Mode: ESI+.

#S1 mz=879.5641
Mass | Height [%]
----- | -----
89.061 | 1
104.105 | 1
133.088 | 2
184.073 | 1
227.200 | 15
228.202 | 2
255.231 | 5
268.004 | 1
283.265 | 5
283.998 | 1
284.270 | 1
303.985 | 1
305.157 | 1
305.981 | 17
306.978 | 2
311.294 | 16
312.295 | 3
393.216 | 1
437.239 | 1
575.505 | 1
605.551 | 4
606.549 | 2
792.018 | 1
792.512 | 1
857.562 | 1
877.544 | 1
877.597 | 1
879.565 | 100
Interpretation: Unknown. Retention 656 s.

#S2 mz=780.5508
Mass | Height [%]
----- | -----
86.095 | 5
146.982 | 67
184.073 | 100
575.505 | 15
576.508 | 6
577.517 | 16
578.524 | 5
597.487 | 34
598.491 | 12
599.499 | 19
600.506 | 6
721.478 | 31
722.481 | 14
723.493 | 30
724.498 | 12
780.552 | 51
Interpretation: The ion is C42H80NNaO8P+. Likely class: Glycerophospholipids. (p = 0.98). Retention 660 s.
Peak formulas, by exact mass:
  86.095 C5H12N+
  146.982 C2H5NaO4P+
  575.505 C37H67O4+
  600.506 C33H72NNaO4P+
  721.478 C39H71NaO8P+ (loss of C3H9N)
  723.493 C39H73NaO8P+ (loss of C3H7N)
  780.552 C42H80NNaO8P+ precursor

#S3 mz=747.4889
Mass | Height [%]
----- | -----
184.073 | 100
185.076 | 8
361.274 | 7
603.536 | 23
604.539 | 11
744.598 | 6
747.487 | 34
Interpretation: No annotation. Retention 666 s.

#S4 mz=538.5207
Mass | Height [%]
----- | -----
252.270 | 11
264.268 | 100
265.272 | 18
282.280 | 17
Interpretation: ceramide; Cer 18:1;O2/16:0; C34H67NO3; [M+H]+. Double-bond positions are not determined. Retention 683 s.
Peak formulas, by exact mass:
  264.268 C18H34N+
  282.280 C18H36NO+

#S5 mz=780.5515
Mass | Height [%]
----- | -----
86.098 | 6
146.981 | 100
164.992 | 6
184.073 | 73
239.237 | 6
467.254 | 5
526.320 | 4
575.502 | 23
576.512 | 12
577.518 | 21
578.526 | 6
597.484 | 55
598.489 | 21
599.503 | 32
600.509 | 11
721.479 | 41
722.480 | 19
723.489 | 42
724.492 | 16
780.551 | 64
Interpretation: The ion is C42H80NNaO8P+. Likely class: Glycerophospholipids. (p = 0.98). Retention 692 s.
Peak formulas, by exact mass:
  146.981 C2H5NaO4P+
  164.992 C2H7NaO5P+
  239.237 C16H31O+
  467.254 C23H41NaO6P+
  721.479 C39H71NaO8P+ (loss of C3H9N)
  723.489 C39H73NaO8P+ (loss of C3H7N)
  780.551 C42H80NNaO8P+ precursor

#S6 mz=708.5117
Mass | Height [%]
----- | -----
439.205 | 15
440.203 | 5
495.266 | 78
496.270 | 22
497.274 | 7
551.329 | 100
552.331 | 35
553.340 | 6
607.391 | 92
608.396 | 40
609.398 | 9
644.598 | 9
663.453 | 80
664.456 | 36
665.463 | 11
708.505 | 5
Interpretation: No annotation. Retention 709 s.

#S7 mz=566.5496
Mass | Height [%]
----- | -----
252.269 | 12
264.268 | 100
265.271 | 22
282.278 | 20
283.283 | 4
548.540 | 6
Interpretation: ceramide; Cer 18:1;O2/18:0; C36H71NO3; [M+H]+. Retention 726 s.
Peak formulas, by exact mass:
  252.269 C17H34N+
  264.268 C18H34N+
  282.278 C18H36NO+
  548.540 C36H70NO2+ (loss of H2O)

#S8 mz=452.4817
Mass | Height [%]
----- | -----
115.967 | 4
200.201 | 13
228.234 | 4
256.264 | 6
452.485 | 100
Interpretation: Ion C30H62NO+, likely [M+H]+ of C30H61NO; structure open. Likely class: Fatty Acyls. (p = 0.96). Retention 730 s.
Peak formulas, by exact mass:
  200.201 C12H26NO+
  256.264 C16H34NO+
  452.485 C30H62NO+ precursor
Possible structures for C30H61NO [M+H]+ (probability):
  N-octadecyldodecanamide, CCCCCCCCCCCCCCCCCCNC(=O)CCCCCCCCCCC: 0.45
  N-hexadecyltetradecanamide, CCCCCCCCCCCCCCCCNC(=O)CCCCCCCCCCCCC: 0.04
  2-decyl-3-methylnonadecanamide, CCCCCCCCCCCCCCCCC(C)C(CCCCCCCCCC)C(N)=O: 0.03
  something else: 0.48

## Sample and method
Source given for the study: food metagenome
Mass spectrometer: maXis
Sample metadata: material: honey maple turkey; extract: ethanol; method: C18 RP-UHPLC, positive polarity, Bruker maXis Impact
Title: GFOP - Food - Plate5 meat
